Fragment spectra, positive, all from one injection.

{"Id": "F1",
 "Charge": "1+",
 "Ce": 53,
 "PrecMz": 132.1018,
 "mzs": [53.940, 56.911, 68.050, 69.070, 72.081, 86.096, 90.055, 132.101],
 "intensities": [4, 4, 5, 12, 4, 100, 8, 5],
 "ann": ["", "", "C4H6N+ loss of C2H8O2", "C5H9+ loss of CH5NO2", "C4H10N+ loss of C2H4O2", "C5H12N+ loss of CH2O2", "C3H8NO2+ loss of C3H6", "precursor"]}
-> Ion formula C6H14NO2+; adduct and structure open. Class: Carboxylic acids and derivatives. Confidence 1.00. Eluted at 26.6 min.

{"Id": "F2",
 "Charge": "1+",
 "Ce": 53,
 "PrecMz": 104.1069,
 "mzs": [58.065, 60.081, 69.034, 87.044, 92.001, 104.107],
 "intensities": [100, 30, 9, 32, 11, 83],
 "ann": ["C3H8N+ loss of C2H6O", "C3H10N+ loss of C2H4O", "", "", "", "precursor"]}
-> Ion formula C5H14NO+; adduct and structure open. Confidence 1.00. Eluted at 26.6 min.

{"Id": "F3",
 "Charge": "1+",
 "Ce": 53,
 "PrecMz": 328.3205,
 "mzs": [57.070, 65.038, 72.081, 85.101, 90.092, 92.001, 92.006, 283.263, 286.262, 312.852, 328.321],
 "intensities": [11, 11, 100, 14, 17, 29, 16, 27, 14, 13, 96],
 "ann": ["C4H9+", "C5H5+", "C4H10N+", "C6H13+", "C4H12NO+", "", "", "C18H35O2+ loss of C2H7N", "", "", "precursor"]}
-> Likely formula C20H41NO2 ([M+H]+, ion C20H42NO2+). Class: Fatty Acyls. Confidence 0.93. Eluted at 26.6 min.
Ranked candidates for C20H41NO2 [M+H]+: 2-(dimethylamino)ethyl hexadecanoate, CCCCCCCCCCCCCCCC(=O)OCCN(C)C 16%; 1-(dimethylamino)ethyl hexadecanoate, CCCCCCCCCCCCCCCC(=O)OC(C)N(C)C 9%; other 75%

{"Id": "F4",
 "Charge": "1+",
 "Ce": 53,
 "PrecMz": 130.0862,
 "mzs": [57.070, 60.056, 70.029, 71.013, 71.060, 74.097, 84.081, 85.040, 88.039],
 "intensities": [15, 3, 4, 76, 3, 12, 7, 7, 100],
 "ann": ["C4H9+ loss of C2H3NO2", "", "", "C3H3O2+ loss of C3H9N", "", "C4H12N+ loss of C2O2", "C5H10N+ loss of CH2O2", "", "C3H6NO2+ loss of C3H6"]}
-> Likely formula C6H11NO2 ([M+H]+, ion C6H12NO2+). Confidence 0.95. Eluted at 26.7 min.
Ranked candidates for C6H11NO2 [M+H]+: CC(C)NC(=O)C=CO (in silico) 9%; 3-propoxyprop-2-enamide, CCCOC=CC(N)=O 3%; 3-hydroxy-N-propylprop-2-enamide, CCCNC(=O)C=CO 3%; other 85%

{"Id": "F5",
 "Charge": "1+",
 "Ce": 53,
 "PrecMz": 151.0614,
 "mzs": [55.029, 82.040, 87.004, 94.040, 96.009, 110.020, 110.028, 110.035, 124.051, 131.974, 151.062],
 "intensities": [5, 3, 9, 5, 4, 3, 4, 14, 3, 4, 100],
 "ann": ["C2H3N2+ loss of C4H4N2O", "C3H4N3+ loss of C3H3NO", "", "C4H4N3+ loss of C2H3NO", "", "", "", "C4H4N3O+ loss of C2H3N", "C5H6N3O+ loss of HCN", "", "precursor"]}
-> Ion formula C6H7N4O+; adduct and structure open. Class: Imidazopyrimidines. Confidence 1.00. Eluted at 26.7 min.

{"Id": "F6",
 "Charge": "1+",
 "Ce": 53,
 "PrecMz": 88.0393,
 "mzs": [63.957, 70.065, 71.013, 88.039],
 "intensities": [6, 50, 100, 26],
 "ann": ["", "", "C3H3O2+ loss of NH3", "precursor"]}
-> Ion formula C3H6NO2+; adduct and structure open. Confidence 1.00. Eluted at 26.8 min.

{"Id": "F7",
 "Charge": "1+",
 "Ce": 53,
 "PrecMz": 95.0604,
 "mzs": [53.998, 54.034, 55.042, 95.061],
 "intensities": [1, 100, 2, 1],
 "ann": ["", "C3H4N+ loss of C2H3N", "", "precursor"]}
-> Ion formula C5H7N2+; adduct and structure open. Confidence 1.00. Eluted at 26.9 min.

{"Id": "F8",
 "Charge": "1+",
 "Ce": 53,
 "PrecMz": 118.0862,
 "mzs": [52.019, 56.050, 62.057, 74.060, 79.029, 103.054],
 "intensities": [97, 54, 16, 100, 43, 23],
 "ann": ["C3H2N+ loss of C2H10O2", "C3H6N+ loss of C2H6O2", "", "C3H8NO+ loss of C2H4O", "", ""]}
-> Ion formula C5H12NO2+; adduct and structure open. Confidence 0.99. Eluted at 26.9 min.

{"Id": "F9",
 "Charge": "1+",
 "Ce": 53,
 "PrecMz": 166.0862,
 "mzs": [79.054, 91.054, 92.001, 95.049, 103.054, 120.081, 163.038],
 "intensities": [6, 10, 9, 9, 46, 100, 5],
 "ann": ["C6H7+ from *c1ccccc1", "C7H7+ benzyl/tropylium", "", "C6H7O+ loss of C3H5NO", "C8H7+ loss of CH5NO2", "C8H10N+ phenylalanine immonium", ""]}
-> [M+H]+ of Phenylalanine (C9H11NO2); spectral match. NC(Cc1ccccc1)C(=O)O No standard was run, so an isomer is possible. Compound class: Organic acids and derivatives > Carboxylic acids and derivatives. Eluted at 26.9 min.

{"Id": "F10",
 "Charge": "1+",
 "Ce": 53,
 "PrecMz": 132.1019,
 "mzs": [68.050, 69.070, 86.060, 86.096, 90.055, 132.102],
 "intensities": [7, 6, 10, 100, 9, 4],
 "ann": ["C4H6N+ loss of C2H8O2", "C5H9+ loss of CH5NO2", "C4H8NO+ loss of C2H6O", "C5H12N+ loss of CH2O2", "C3H8NO2+ loss of C3H6", "precursor"]}
-> Ion formula C6H14NO2+; adduct and structure open. Class: Carboxylic acids and derivatives. Confidence 1.00. Eluted at 27.0 min.

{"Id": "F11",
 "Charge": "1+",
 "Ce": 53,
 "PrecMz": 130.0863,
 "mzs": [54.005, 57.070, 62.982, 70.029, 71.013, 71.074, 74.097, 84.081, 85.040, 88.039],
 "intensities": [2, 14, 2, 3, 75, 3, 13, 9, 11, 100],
 "ann": ["", "C4H9+ loss of C2H3NO2", "", "", "C3H3O2+ loss of C3H9N", "", "C4H12N+ loss of C2O2", "C5H10N+ loss of CH2O2", "", "C3H6NO2+ loss of C3H6"]}
-> Likely formula C6H11NO2 ([M+H]+, ion C6H12NO2+). Confidence 0.95. Eluted at 27.0 min.
Ranked candidates for C6H11NO2 [M+H]+: CC(C)NC(=O)C=CO (in silico) 9%; 3-propoxyprop-2-enamide, CCCOC=CC(N)=O 3%; 3-hydroxy-N-propylprop-2-enamide, CCCNC(=O)C=CO 3%; other 85%

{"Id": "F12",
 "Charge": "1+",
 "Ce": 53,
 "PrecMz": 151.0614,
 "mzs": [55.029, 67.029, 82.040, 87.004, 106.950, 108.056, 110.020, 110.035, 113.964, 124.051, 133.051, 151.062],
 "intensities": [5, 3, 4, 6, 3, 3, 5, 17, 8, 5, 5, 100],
 "ann": ["C2H3N2+ loss of C4H4N2O", "C3H3N2+ loss of C3H4N2O", "C3H4N3+ loss of C3H3NO", "", "", "C5H6N3+ loss of HNCO", "", "C4H4N3O+ loss of C2H3N", "", "C5H6N3O+ loss of HCN", "C6H5N4+ loss of H2O", "precursor"]}
-> Ion formula C6H7N4O+; adduct and structure open. Class: Imidazopyrimidines. Confidence 1.00. Eluted at 27.0 min.

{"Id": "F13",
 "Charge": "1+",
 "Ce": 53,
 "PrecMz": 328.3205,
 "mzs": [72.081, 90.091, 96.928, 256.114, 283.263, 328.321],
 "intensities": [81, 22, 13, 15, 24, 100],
 "ann": ["C4H10N+", "C4H12NO+", "", "", "C18H35O2+ loss of C2H7N", "precursor"]}
-> Ion formula C20H42NO2+; adduct and structure open. Confidence 0.92. Eluted at 27.1 min.
Ranked candidates for C20H41NO2 [M+H]+: 2-(dimethylamino)ethyl hexadecanoate, CCCCCCCCCCCCCCCC(=O)OCCN(C)C 27%; N,N-Dimethylsphingosine, CCCCCCCCCCCCCC=CC(O)C(CO)N(C)C 4%; 2-(dimethylamino)ethyl 3-ethyl-7,11-dimethyldodecanoate, CCC(CCCC(C)CCCC(C)C)CC(=O)OCCN(C)C 4%; 4-aminobutyl hexadecanoate, CCCCCCCCCCCCCCCC(=O)OCCCCN 3%; other 62%

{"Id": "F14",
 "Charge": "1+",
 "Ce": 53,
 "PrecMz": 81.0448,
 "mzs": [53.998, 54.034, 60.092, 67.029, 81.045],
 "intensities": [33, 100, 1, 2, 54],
 "ann": ["", "C3H4N+ loss of HCN", "", "", "precursor"]}
-> Likely formula C4H4N2 ([M+H]+, ion C4H5N2+). Confidence 0.90. Eluted at 27.2 min.
Ranked candidates for C4H4N2 [M+H]+: Pyrimidine, c1cncnc1 30%; Pyrazine, c1cnccn1 17%; Succinonitrile, N#CCCC#N 9%; Pyridazine, c1ccnnc1 8%; cyclobut-3-ene-1,2-diimine, N=c1ccc1=N 6%; other 30%

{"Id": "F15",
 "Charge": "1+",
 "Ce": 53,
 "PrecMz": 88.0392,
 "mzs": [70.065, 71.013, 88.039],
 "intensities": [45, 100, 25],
 "ann": ["", "C3H3O2+ loss of NH3", "precursor"]}
-> Ion formula C3H6NO2+; adduct and structure open. Confidence 0.99. Eluted at 27.2 min.

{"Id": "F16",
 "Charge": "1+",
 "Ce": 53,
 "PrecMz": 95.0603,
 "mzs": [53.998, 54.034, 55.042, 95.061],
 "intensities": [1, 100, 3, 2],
 "ann": ["", "C3H4N+ loss of C2H3N", "", "precursor"]}
-> Ion formula C5H7N2+; adduct and structure open. Confidence 1.00. Eluted at 27.2 min.

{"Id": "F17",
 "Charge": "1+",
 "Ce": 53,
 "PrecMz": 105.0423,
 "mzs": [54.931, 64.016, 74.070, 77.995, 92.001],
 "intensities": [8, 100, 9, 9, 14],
 "ann": ["", "C2H3NNa+ loss of C2H3N", "", "", ""]}
-> Ion formula C4H6N2Na+; adduct and structure open. Another ion of the same compound would help confirm this. Confidence 0.97. Eluted at 27.2 min.

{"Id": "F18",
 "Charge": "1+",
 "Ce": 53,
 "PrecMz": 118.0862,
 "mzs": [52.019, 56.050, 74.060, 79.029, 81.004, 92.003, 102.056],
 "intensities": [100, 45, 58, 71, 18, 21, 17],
 "ann": ["C3H2N+ loss of C2H10O2", "C3H6N+ loss of C2H6O2", "C3H8NO+ loss of C2H4O", "", "", "", "C4H8NO2+ loss of CH4"]}
-> Ion formula C5H12NO2+; adduct and structure open. Confidence 0.99. Eluted at 27.3 min.

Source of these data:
Sample origin: Mus musculus
Mass spectrometer: Thermo Q Exactive Orbitrap
Preparation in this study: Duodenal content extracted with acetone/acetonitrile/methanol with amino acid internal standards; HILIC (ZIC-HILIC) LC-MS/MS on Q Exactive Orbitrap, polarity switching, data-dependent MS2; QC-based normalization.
Run details: time: 4 h after injection; dose: 3 µg per mouse; treatment: intracerebroventricular leptin; material: duodenum intestinal content; sample source: Intestinal content
Dataset: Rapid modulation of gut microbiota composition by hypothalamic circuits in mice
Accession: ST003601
